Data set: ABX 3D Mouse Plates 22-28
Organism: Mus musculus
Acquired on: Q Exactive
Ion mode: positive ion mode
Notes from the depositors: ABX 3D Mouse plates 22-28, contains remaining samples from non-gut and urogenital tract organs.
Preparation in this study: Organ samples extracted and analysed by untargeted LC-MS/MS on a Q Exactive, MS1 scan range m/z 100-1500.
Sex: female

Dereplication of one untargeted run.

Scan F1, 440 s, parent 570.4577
HIGH [33-100%]: 89.060 [C4H9O2+] 133.086 [C6H13O3+]
MID [8-33%]: 177.112 [C8H17O4+] 371.228 [C16H35O9+]
LOW [0-8%]: 87.044 221.138
What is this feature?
Ion C29H64NO9+, likely [M+NH4]+ of C29H60O9; structure open. Class: Organooxygen compounds. Estimated probability 0.96.
Chance of each structure for C29H60O9 [M+NH4]+: CCCCCCCCCCCC(C)OCCOCCOCCOCCOCCOCCOCCOCCO (0.26); CCCCCCCCCCCCCOCCOCCOCCOCCOCCOCCOCCOCCO (0.14); CCCCCCCCCCC(CC)OCCOCCOCCOCCOCCOCCOCCOCCO (in silico) (0.04); CCCCCCC(CCCCCC)OCCOCCOCCOCCOCCOCCOCCOCCO (in silico) (0.03); not listed (0.53)

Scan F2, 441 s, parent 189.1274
HIGH [33-100%]: 133.065 [C9H9O+ loss of C4H8] 189.128 [C13H17O+ precursor]
MID [8-33%]: 105.070 [C8H9+ loss of C5H8O] 149.024
LOW [0-8%]: 83.960 148.087 172.087
Which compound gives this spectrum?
The ion is C13H17O+. Estimated probability 0.99.

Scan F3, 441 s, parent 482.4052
HIGH [33-100%]: 89.060 133.086 283.175 [C12H27O7+]
MID [8-33%]: 177.112
LOW [0-8%]: 57.070 270.787 420.328 445.786 474.562
Which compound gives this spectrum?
Ion C25H56NO7+, likely [M+NH4]+ of C25H52O7; structure open. Class: Organooxygen compounds. Estimated probability 0.93.
Chance of each structure for C25H52O7 [M+NH4]+: CCCCCCCCCCCCCOCCOCCOCCOCCOCCOCCO (0.28); CCCCCCCCCCCC(C)OCCOCCOCCOCCOCCOCCO (in silico) (0.06); not listed (0.66)

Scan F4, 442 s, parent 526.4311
HIGH [33-100%]: 89.060 133.086
MID [8-33%]: 177.112 327.201 [C14H31O8+]
LOW [0-8%]: 87.044 221.138 239.149 283.174 328.206
Identity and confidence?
Ion C27H60NO8+, likely [M+NH4]+ of C27H56O8; structure open. Class: Organooxygen compounds. Estimated probability 0.99.
Chance of each structure for C27H56O8 [M+NH4]+: CCCCCCCCCCCCCOCCOCCOCCOCCOCCOCCOCCO (0.19); CCCCCCCCCCCC(C)OCCOCCOCCOCCOCCOCCOCCO (in silico) (0.10); not listed (0.71)

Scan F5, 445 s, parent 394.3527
HIGH [33-100%]: 89.060 133.086 195.122 [C8H19O5+]
LOW [0-8%]: 71.086 [C5H11+] 79.979 81.033 [C5H5O+] 107.070 [C4H11O3+] 107.148 151.096 [C6H15O4+] 342.216
Identity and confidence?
Ion C21H48NO5+, likely [M+NH4]+ of C21H44O5; structure open. Class: Organooxygen compounds. Estimated probability 0.97.
Chance of each structure for C21H44O5 [M+NH4]+: 2-[2-[2-(2-tridecoxyethoxy)ethoxy]ethoxy]ethanol, CCCCCCCCCCCCCOCCOCCOCCOCCO (0.13); 2-[2-[2-(2-tridecan-7-yloxyethoxy)ethoxy]ethoxy]ethanol, CCCCCCC(CCCCCC)OCCOCCOCCOCCO (0.06); CCCCCCCCCCCC(C)OCCOCCOCCOCCO (in silico) (0.04); not listed (0.77)

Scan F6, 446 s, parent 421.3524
HIGH [33-100%]: 89.060 133.086
MID [8-33%]: 239.149 [C10H23O6+]
LOW [0-8%]: 155.012 177.113 314.885
Identity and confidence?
Ion C23H49O6+, likely [M+H]+ of C23H48O6; structure open. Class: Organooxygen compounds. Estimated probability 0.99.
Chance of each structure for C23H48O6 [M+H]+: 2-[2-[2-[2-(2-tridecoxyethoxy)ethoxy]ethoxy]ethoxy]ethanol, CCCCCCCCCCCCCOCCOCCOCCOCCOCCO (0.16); CCCCCCCCCCCC(C)OCCOCCOCCOCCOCCO (in silico) (0.08); not listed (0.76)

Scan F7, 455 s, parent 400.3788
HIGH [33-100%]: 311.294 [C20H39O2+ loss of C4H11NO]
MID [8-33%]: 117.959 400.379 [C24H50NO3+ precursor]
LOW [0-8%]: 87.036 102.134 184.073 312.298
Identity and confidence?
The ion is C24H50NO3+. Estimated probability 0.99.
Chance of each structure for C24H50NO3 [M]+: 2-hydroxyethyl-dimethyl-(2-octadecanoyloxyethyl)azanium, CCCCCCCCCCCCCCCCCC(=O)OCC[N+](C)(C)CCO (0.40); not listed (0.60)

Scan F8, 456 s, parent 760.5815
HIGH [33-100%]: 89.060 133.086 184.074 [C5H15NO4P+]
MID [8-33%]: 87.044 [C4H7O2+] 177.112
LOW [0-8%]: 146.164 255.762
Best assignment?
Fragments are those of a phosphatidylcholine. Mass fits PC 34:1, C42H82NO8P, as [M+H]+.

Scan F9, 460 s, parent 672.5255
HIGH [33-100%]: 89.060 [C4H9O2+] 133.086 [C6H13O3+]
MID [8-33%]: 177.112 [C8H17O4+]
LOW [0-8%]: 87.044 [C4H7O2+] 459.282 [C20H43O11+]
Which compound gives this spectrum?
Ion C34H74NO11+, likely [M+NH4]+ of C34H70O11; structure open. Class: Organooxygen compounds. Estimated probability 0.92.
Chance of each structure for C34H70O11 [M+NH4]+: CCCCCCCCCCCCCCOCCOCCOCCOCCOCCOCCOCCOCCOCCOCCO (0.28); CCCCCCCCCCCCC(C)OCCOCCOCCOCCOCCOCCOCCOCCOCCOCCO (in silico) (0.05); not listed (0.67)

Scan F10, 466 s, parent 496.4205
HIGH [33-100%]: 89.060 133.086 283.175 [C12H27O7+]
MID [8-33%]: 177.112
LOW [0-8%]: 195.123 239.148 284.178
Identity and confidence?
Ion C26H58NO7+, likely [M+NH4]+ of C26H54O7; structure open. Class: Organooxygen compounds. Estimated probability 0.92.
Chance of each structure for C26H54O7 [M+NH4]+: 3,6,9,12,15,18-Hexaoxadotriacontan-1-ol, CCCCCCCCCCCCCCOCCOCCOCCOCCOCCOCCO (0.30); CCCCCCCCCCCCC(C)OCCOCCOCCOCCOCCOCCO (in silico) (0.07); not listed (0.63)

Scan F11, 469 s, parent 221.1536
HIGH [33-100%]: 161.133 [C12H17+ loss of C2H4O2] 221.154 [C14H21O2+ precursor]
MID [8-33%]: 93.070 [C7H9+] 107.085 [C8H11+] 119.086 [C9H11+] 121.101 [C9H13+] 156.970 175.148 [C13H19+ loss of CH2O2] 185.133 [C14H17+ loss of 2 H2O] 203.143 [C14H19O+ loss of H2O]
Which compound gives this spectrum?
The ion is C14H21O2+. Estimated probability 1.00.

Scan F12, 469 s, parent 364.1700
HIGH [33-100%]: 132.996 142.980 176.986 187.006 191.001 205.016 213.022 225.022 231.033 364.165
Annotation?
Unknown.
